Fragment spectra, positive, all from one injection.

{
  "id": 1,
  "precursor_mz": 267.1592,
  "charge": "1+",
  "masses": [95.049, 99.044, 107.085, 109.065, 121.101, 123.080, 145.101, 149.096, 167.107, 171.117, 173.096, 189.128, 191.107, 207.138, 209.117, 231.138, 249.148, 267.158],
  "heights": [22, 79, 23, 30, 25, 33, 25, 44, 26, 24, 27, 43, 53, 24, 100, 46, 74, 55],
  "label": ["C6H7O+", "C5H7O2+", "C8H11+", "C7H9O+", "", "", "C11H13+", "C10H13O+", "C10H15O2+", "C13H15+ loss of C2H8O4", "C12H13O+ loss of C3H10O3", "C13H17O+ loss of C2H6O3", "C12H15O2+ loss of C3H8O2", "C13H19O2+ loss of C2H4O2", "C12H17O3+ loss of C3H6O", "C15H19O2+ loss of 2 H2O", "C15H21O3+ loss of H2O", "C15H23O4+ precursor"]
}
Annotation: Composition C15H23O4+; not identified further. RT = 0.5 min

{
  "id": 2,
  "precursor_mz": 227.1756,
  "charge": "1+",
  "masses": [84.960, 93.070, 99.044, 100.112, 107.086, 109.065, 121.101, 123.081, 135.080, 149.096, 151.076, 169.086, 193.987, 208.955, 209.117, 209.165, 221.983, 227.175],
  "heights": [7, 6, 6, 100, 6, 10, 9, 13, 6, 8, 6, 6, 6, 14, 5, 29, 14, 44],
  "label": ["", "C7H9+", "C5H7O2+", "C6H14N+", "C8H11+", "C7H9O+", "", "", "C9H11O+ loss of C3H12N2O", "C10H13O+ loss of C2H10N2O", "", "", "", "", "", "C12H21N2O+ loss of H2O", "", "C12H23N2O2+ precursor"]
}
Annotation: Ion formula probably C12H23N2O2+. RT = 0.6 min

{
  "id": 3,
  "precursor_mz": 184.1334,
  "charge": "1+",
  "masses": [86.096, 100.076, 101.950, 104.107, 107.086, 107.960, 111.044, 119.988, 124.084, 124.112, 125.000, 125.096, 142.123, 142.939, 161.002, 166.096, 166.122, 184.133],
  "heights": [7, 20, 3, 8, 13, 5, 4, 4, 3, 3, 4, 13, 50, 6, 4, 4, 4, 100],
  "label": ["C5H12N+ loss of C5H6O2", "C5H10NO+ loss of C5H8O", "", "C5H14NO+ loss of C5H4O", "C8H11+ loss of C2H7NO2", "", "C6H7O2+ loss of C4H11N", "", "", "C8H14N+ loss of C2H4O2", "", "C8H13O+ loss of C2H5NO", "C8H16NO+ loss of C2H2O", "", "", "", "C10H16NO+ loss of H2O", "C10H18NO2+ precursor"]
}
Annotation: Composition C10H18NO2+; not identified further. RT = 0.7 min

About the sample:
Source given for the study: environmental samples
Acquired on: Q Exactive
Preparation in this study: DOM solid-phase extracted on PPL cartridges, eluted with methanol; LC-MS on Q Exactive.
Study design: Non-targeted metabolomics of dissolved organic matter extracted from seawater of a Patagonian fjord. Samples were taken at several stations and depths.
Extract: PPL solid-phase extraction, methanol
Material: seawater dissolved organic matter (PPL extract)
Setting: water depth 18 m
Data set: DOM - Patagonia Fjord
Tags: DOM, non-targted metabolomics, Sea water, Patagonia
